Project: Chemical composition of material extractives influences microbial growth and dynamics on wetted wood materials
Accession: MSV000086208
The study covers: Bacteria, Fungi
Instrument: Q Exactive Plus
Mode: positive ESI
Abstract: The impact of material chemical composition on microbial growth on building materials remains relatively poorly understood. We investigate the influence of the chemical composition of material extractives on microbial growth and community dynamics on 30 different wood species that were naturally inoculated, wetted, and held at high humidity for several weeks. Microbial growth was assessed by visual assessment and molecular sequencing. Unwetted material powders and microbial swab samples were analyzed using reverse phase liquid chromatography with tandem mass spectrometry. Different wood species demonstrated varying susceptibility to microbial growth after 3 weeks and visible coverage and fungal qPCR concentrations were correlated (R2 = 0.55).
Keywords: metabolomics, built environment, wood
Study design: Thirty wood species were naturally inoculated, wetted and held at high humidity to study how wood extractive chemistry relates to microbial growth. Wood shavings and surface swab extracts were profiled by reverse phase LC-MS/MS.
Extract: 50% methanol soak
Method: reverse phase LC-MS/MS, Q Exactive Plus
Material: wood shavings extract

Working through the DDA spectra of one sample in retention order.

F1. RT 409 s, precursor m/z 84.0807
55.0544=17 <C4H7+>
56.0494=31 <C3H6N+>
56.9649=20
57.0700=14 <C4H9+>
63.0282=13
67.0164=13
67.0540=20 <C5H7+>
84.0805=100 <precursor>
What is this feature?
The ion is C5H10N+.

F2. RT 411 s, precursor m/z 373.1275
73.0468=12
137.0596=43 <C8H9O2+>
153.0545=3
173.0597=5 <C11H9O2+>
175.0750=6 <C11H11O2+>
191.0703=3
203.0703=10 <C12H11O3+>
219.0656=4
265.0851=11 <C17H13O3+>
277.0852=3
282.0881=8
285.0093=3
286.0098=4
294.0886=4
297.1113=7 <C18H17O4+>
309.1115=100 <C19H17O4+>
310.1150=9
What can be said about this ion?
Likely formula C20H20O7 ([M+H]+, ion C20H21O7+).

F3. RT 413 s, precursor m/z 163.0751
55.0543=10 <C4H7+>
57.0701=26
75.0260=5
83.0853=4
84.9597=28
89.0596=36
101.9647=5
102.0369=4
103.0540=9 <C8H7+>
105.0334=70 <C7H5O+>
117.0697=20 <C9H9+>
121.0647=29 <C8H9O+>
122.9614=4
131.0493=18 <C9H7O+>
135.0437=13 <C8H7O2+>
145.0646=100 <C10H9O+>
146.0682=5
163.0752=64 <precursor>
Best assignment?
The ion is C10H11O2+.

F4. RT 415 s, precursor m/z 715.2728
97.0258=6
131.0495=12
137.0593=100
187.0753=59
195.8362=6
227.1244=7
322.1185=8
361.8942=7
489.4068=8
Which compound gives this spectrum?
Unknown.

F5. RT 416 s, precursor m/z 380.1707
105.0691=6 <C8H9+>
123.0438=96 <C7H7O2+>
137.0597=54 <C8H9O2+>
161.0608=6 <C10H9O2+>
173.0597=6 <C11H9O2+>
175.0753=39 <C11H11O2+>
187.0750=74 <C12H11O2+>
188.0818=9
189.0910=36 <C12H13O2+>
191.0727=8
217.0860=28 <C13H13O3+>
249.0907=7 <C17H13O2+>
265.0858=10 <C17H13O3+>
277.0861=33 <C18H13O3+>
291.1007=13 <C19H15O3+>
297.1110=66 <C18H17O4+>
309.1120=100 <C19H17O4+>
327.1209=41 <C19H19O5+>
Identity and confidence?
Likely formula C19H22O7 ([M+NH4]+, ion C19H26NO7+).

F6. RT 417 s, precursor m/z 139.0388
56.9650=46
65.0387=39 <C5H5+>
69.0697=9
79.0539=9
81.0696=9
83.0490=22 <C5H7O+>
84.9595=11
93.0334=52 <C6H5O+>
93.0698=23
95.0853=11
98.9612=51
111.0439=100 <C6H7O2+>
112.0392=15
116.9718=19
121.0283=16 <C7H5O2+>
121.1009=17
122.0234=14
139.0390=52 <precursor>
What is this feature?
The ion is C7H7O3+.

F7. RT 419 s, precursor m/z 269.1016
57.0703=3
85.8903=3
115.0549=3
135.1017=4
138.9285=3
173.0605=16 <C11H9O2+>
177.0917=12 <C11H13O2+>
183.1852=3
187.0752=4
191.0700=24 <C11H11O3+>
192.0728=4
193.0341=13
195.1013=27 <C11H15O3+>
203.0699=100 <C12H11O3+>
204.0738=6
What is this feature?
Likely formula C13H16O6 ([M+H]+, ion C13H17O6+).

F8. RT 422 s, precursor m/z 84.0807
55.0543=23 <C4H7+>
55.9713=15
56.0496=31 <C3H6N+>
67.0542=33 <C5H7+>
84.0805=100 <precursor>
Best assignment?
Likely formula C5H9N ([M+H]+, ion C5H10N+).
Possible structures for C5H9N [M+H]+ (probability): 4-ethyl-2-azabicyclo[1.1.0]butane, CCC1C2NC12: 18%; 5-methyl-2-azabicyclo[2.1.0]pentane, CC1C2CNC12: 12%; 2-methylcyclobuten-1-amine, CC1=C(N)CC1: 12%; 1,2,3,6-Tetrahydropyridine, C1=CCNCC1: 10%; 2-methyl-1-pyrroline, CC1=NCCC1: 5%; something else: 43%

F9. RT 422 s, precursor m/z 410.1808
137.0594=72 <C8H9O2+>
153.0543=63 <C8H9O3+>
165.0551=11 <C9H9O3+>
173.0599=10 <C11H9O2+>
175.0755=16 <C11H11O2+>
187.0751=65 <C12H11O2+>
191.0698=27 <C11H11O3+>
203.0699=100 <C12H11O3+>
204.0742=10
205.0858=23 <C12H13O3+>
233.0797=30 <C13H13O4+>
271.0955=37
307.0950=24 <C19H15O4+>
309.1114=13 <C19H17O4+>
312.0994=11
321.1113=13 <C20H17O4+>
327.1230=17 <C19H19O5+>
339.1217=36 <C20H19O5+>
Annotation?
Likely formula C20H24O8 ([M+NH4]+, ion C20H28NO8+). Likely class: Furanoid lignans.

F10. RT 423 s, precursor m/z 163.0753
55.0543=13 <C4H7+>
55.9346=5
57.0701=21
73.0646=4
83.0854=4
84.9595=25
89.0596=33
103.0539=13 <C8H7+>
105.0334=83 <C7H5O+>
117.0332=5 <C8H5O+>
117.0695=13 <C9H9+>
121.0648=30 <C8H9O+>
131.0491=49 <C9H7O+>
135.0434=18 <C8H7O2+>
145.0280=17
145.0645=100 <C10H9O+>
146.0679=12
163.0749=70 <precursor>
What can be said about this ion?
The ion is C10H11O2+.

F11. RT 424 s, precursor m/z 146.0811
73.0646=4 <C4H9O+>
81.0694=4
82.0650=18 <C5H8N+>
96.9608=17
100.0756=100 <C5H10NO+>
101.0595=3
103.9552=9
104.0088=13
105.9538=15
106.0042=4
113.9632=3
114.9713=9
117.0696=4
122.0188=12
124.0147=14
128.0703=4 <C6H10NO2+>
128.9505=25
146.0809=93 <precursor>
Which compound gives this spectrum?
Likely formula C6H11NO3 ([M+H]+, ion C6H12NO3+). Likely class: Carboxylic acids and derivatives.

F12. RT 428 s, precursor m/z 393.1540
103.0542=8 <C8H7+>
131.0490=100 <C9H7O+>
132.0524=6
137.0596=32 <C8H9O2+>
149.0232=13 <C8H5O3+>
153.0543=20 <C8H9O3+>
163.0754=17 <C10H11O2+>
165.0548=8 <C9H9O3+>
173.0597=14 <C11H9O2+>
187.0750=11 <C12H11O2+>
195.0652=9 <C10H11O4+>
203.0700=42 <C12H11O3+>
265.0860=8 <C17H13O3+>
267.1008=10 <C17H15O3+>
275.0698=7 <C18H11O3+>
279.1014=8 <C18H15O3+>
295.0956=14 <C18H15O4+>
307.0962=22 <C19H15O4+>
Identity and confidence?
Likely formula C20H24O8 ([M+H]+, ion C20H25O8+).

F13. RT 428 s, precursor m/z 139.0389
56.9650=46
65.0387=31 <C5H5+>
69.0699=8
81.0699=9
83.0492=25 <C5H7O+>
84.9596=11
93.0335=36 <C6H5O+>
93.0697=20
95.0490=14 <C6H7O+>
97.0649=10
98.9612=44
111.0440=100 <C6H7O2+>
112.0393=13
116.9719=19
121.0283=16 <C7H5O2+>
121.1011=14
122.0239=10
139.0390=45 <precursor>
Identity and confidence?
The ion is C7H7O3+.

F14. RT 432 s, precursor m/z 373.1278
73.0468=17
137.0598=45 <C8H9O2+>
153.0548=4
175.0752=8 <C11H11O2+>
187.0754=8 <C12H11O2+>
203.0699=10 <C12H11O3+>
237.0909=4 <C16H13O2+>
265.0862=11 <C17H13O3+>
277.0854=6 <C18H13O3+>
282.0879=10
286.0106=4
287.0059=4
293.0800=6 <C18H13O4+>
294.0873=6
295.0959=4 <C18H15O4+>
297.1121=9 <C18H17O4+>
309.1118=100 <C19H17O4+>
310.1149=11
What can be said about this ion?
Likely formula C20H20O7 ([M+H]+, ion C20H21O7+).

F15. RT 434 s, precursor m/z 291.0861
50.0506=4
123.0436=43 <C7H7O2+>
138.0643=4
139.0388=100 <C7H7O3+>
147.0440=7 <C9H7O2+>
157.0836=52
165.0552=7 <C9H9O3+>
197.0605=8 <C13H9O2+>
210.0600=4
211.0752=35 <C14H11O2+>
215.0702=8 <C13H11O3+>
229.0869=6 <C14H13O3+>
239.0697=99
240.0726=6
Which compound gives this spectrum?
epicatechin, Oc1cc(O)c2c(c1)OC(c1ccc(O)c(O)c1)C(O)C2; C15H14O6, [M+H]+. No standard was run. Likely class: Flavonoids.
Possible structures for C15H14O6 [M+H]+ (probability): epicatechin, Oc1cc(O)c2c(c1)OC(c1ccc(O)c(O)c1)C(O)C2: 93%; something else: 7%

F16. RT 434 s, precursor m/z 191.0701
57.0701=14
59.0493=100 <C3H7O+>
73.0648=12
95.0488=5 <C6H7O+>
97.0283=36 <C5H5O2+>
101.0596=11
105.9628=29
115.0541=3
131.0490=8 <C9H7O+>
131.0851=4
145.0643=5 <C10H9O+>
149.0234=13 <C8H5O3+>
149.9525=11
159.0434=5 <C10H7O2+>
163.0747=7 <C10H11O2+>
173.0595=5 <C11H9O2+>
176.0464=15
191.0698=64 <precursor>
What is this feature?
The ion is C11H11O3+.

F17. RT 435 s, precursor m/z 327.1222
75.0259=5
81.0334=12 <C5H5O+>
98.9841=12
123.0438=24 <C7H7O2+>
137.0596=16 <C8H9O2+>
139.0751=11 <C8H11O2+>
165.0544=100 <C9H9O3+>
166.0574=5
183.0651=5 <C9H11O4+>
187.0751=12 <C12H11O2+>
189.0909=10 <C12H13O2+>
217.0859=6 <C13H13O3+>
231.0805=5 <C17H11O+>
249.0907=5 <C17H13O2+>
277.0853=9 <C18H13O3+>
291.1009=9 <C19H15O3+>
297.1114=9 <C18H17O4+>
309.1133=11 <C19H17O4+>
Best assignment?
Ion formula probably C19H19O5+.

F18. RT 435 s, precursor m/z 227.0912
73.0283=18 <C3H5O2+>
95.0490=7 <C6H7O+>
96.9608=7
123.0440=13 <C7H7O2+>
125.0959=5 <C8H13O+>
128.9504=8
140.0466=60
145.9293=20
149.0595=5 <C9H9O2+>
155.0700=67 <C8H11O3+>
156.0739=5
163.9400=18
167.0700=13 <C9H11O3+>
177.0539=5 <C10H9O3+>
181.0492=100 <C9H9O4+>
182.0524=7
209.0806=33 <C11H13O4+>
227.0907=6 <precursor>
Which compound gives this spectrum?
Likely formula C11H14O5 ([M+H]+, ion C11H15O5+). Likely class: Organooxygen compounds.
Possible structures for C11H14O5 [M+H]+ (probability): COc1cc(C(=O)CCO)cc(OC)c1O: 48%; something else: 52%

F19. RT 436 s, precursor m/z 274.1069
114.0915=5
123.0439=17 <C7H7O2+>
133.0285=13 <C8H5O2+>
137.0598=19 <C8H9O2+>
149.0597=18 <C9H9O2+>
165.0548=12 <C9H9O3+>
175.0384=12 <C10H7O3+>
183.0803=20 <C13H11O+>
195.0806=6 <C14H11O+>
197.0605=15 <C13H9O2+>
211.0753=73 <C14H11O2+>
213.0909=6 <C14H13O2+>
215.0706=18 <C13H11O3+>
221.0605=5 <C15H9O2+>
239.0700=100 <C15H11O3+>
239.0917=12
240.0729=6
257.0798=5 <C15H13O4+>
Identity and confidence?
The ion is C15H16NO4+.

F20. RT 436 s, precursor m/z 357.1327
118.0776=10
131.0490=37 <C9H7O+>
137.0596=43 <C8H9O2+>
153.0546=9 <C8H9O3+>
161.0959=63 <C11H13O+>
162.0996=11
175.0754=11 <C11H11O2+>
176.1195=19
177.0540=12 <C10H9O3+>
177.0908=28 <C11H13O2+>
187.0751=8 <C12H11O2+>
203.0700=100 <C12H11O3+>
249.1846=51
250.1880=15
279.1022=17 <C18H15O3+>
284.1046=11
307.0966=12 <C19H15O4+>
339.1225=11 <C20H19O5+>
Identity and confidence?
The ion is C20H21O6+.

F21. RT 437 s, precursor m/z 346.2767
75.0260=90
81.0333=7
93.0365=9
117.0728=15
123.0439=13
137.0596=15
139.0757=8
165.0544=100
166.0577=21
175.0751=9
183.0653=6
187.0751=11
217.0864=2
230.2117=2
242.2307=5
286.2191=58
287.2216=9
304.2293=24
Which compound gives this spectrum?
Unknown.

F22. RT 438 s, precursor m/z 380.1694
86.0962=19
123.0441=100 <C7H7O2+>
133.0282=9 <C8H5O2+>
137.0592=50 <C8H9O2+>
167.0704=29 <C9H11O3+>
175.0749=36 <C11H11O2+>
187.0752=73 <C12H11O2+>
188.0818=9
189.0903=41 <C12H13O2+>
217.0865=38 <C13H13O3+>
265.0854=10 <C17H13O3+>
277.0855=23 <C18H13O3+>
279.1020=9 <C18H15O3+>
291.1019=31 <C19H15O3+>
297.1118=80 <C18H17O4+>
309.1118=100 <C19H17O4+>
310.1137=15
327.1224=44 <C19H19O5+>
Best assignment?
Likely formula C19H22O7 ([M+NH4]+, ion C19H26NO7+).

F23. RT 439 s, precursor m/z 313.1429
91.0541=100 <C7H7+>
92.0574=4
149.0232=46 <C8H5O3+>
151.0387=7 <C8H7O3+>
173.0602=2
185.0958=10 <C13H13O+>
186.0999=2
213.0910=4
231.1015=7 <C14H15O3+>
What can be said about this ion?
[M+H]+ of C19H20O4: Benzyl butyl phthalate, CCCCOC(=O)c1ccccc1C(=O)OCc1ccccc1, or an isomer much like it. Likely class: Benzene and substituted derivatives.
Possible structures for C19H20O4 [M+H]+ (probability): Benzyl butyl phthalate, CCCCOC(=O)c1ccccc1C(=O)OCc1ccccc1: 92%; something else: 8%

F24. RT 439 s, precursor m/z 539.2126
71.0120=5 <C3H3O2+>
72.9649=6
137.0597=100 <C8H9O2+>
139.9422=6
139.9549=6
160.2020=6
175.0751=12 <C11H11O2+>
181.7916=8
187.0751=63 <C12H11O2+>
189.0914=31 <C12H13O2+>
203.7876=7
217.0858=39 <C13H13O3+>
247.0754=9 <C17H11O2+>
279.1023=14 <C18H15O3+>
291.1013=15 <C19H15O3+>
296.1046=9
323.1270=29
What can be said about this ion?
Likely formula C26H34O12 ([M+H]+, ion C26H35O12+). Likely class: Lignan glycosides.

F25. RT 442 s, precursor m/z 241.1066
95.0490=23 <C6H7O+>
105.0333=8 <C7H5O+>
117.0544=10 <C5H9O3+>
123.0439=27 <C7H7O2+>
125.0595=61 <C7H9O2+>
141.9587=11
149.0596=24 <C9H9O2+>
151.0387=74 <C8H7O3+>
151.0748=45 <C9H11O2+>
153.0550=28 <C8H9O3+>
167.0705=36 <C9H11O3+>
179.0701=10 <C10H11O3+>
181.0493=12 <C9H9O4+>
181.0857=60 <C10H13O3+>
195.0650=100 <C10H11O4+>
200.2013=25
223.0240=21
223.0968=44 <C12H15O4+>
Best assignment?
Likely formula C12H16O5 ([M+H]+, ion C12H17O5+).

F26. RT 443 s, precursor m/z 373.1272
73.0468=52
137.0596=67 <C8H9O2+>
151.0386=8 <C8H7O3+>
153.0539=14 <C8H9O3+>
175.0748=15 <C11H11O2+>
177.0539=7 <C10H9O3+>
203.0703=18 <C12H11O3+>
265.0852=16 <C17H13O3+>
277.0857=16 <C18H13O3+>
282.0901=8
286.0085=13
287.0082=8
293.0803=16 <C18H13O4+>
295.0955=6 <C18H15O4+>
297.1112=8 <C18H17O4+>
309.1110=100 <C19H17O4+>
310.1141=8
373.1246=14 <precursor>
What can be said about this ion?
Likely formula C20H20O7 ([M+H]+, ion C20H21O7+).

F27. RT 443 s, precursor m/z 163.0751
55.0543=13 <C4H7+>
57.0701=27
73.0283=4 <C3H5O2+>
84.9596=20
89.0597=35
103.0539=12 <C8H7+>
105.0334=85 <C7H5O+>
107.0704=4
117.0696=15 <C9H9+>
120.0283=4
121.0650=30 <C8H9O+>
131.0490=35 <C9H7O+>
135.0439=16 <C8H7O2+>
145.0290=4
145.0646=100 <C10H9O+>
146.0683=10
149.0240=5
163.0752=71 <precursor>
What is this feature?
The ion is C10H11O2+.

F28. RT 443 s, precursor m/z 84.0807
55.0544=32 <C4H7+>
67.0165=27
67.0542=34 <C5H7+>
84.0805=100 <precursor>
What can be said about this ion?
The ion is C5H10N+. Possibly formed in the source.

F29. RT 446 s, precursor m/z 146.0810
67.0542=4 <C5H7+>
73.0646=4 <C4H9O+>
75.0259=10
82.0650=15 <C5H8N+>
91.0540=5
96.9607=13
97.0650=4
100.0755=100 <C5H10NO+>
103.9552=5
104.0083=11
105.9536=14
109.1014=16
117.0701=5
119.0490=8
122.0187=8
124.0146=14
128.9504=27
146.0809=91 <precursor>
Which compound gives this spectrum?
Likely formula C6H11NO3 ([M+H]+, ion C6H12NO3+). Likely class: Carboxylic acids and derivatives.
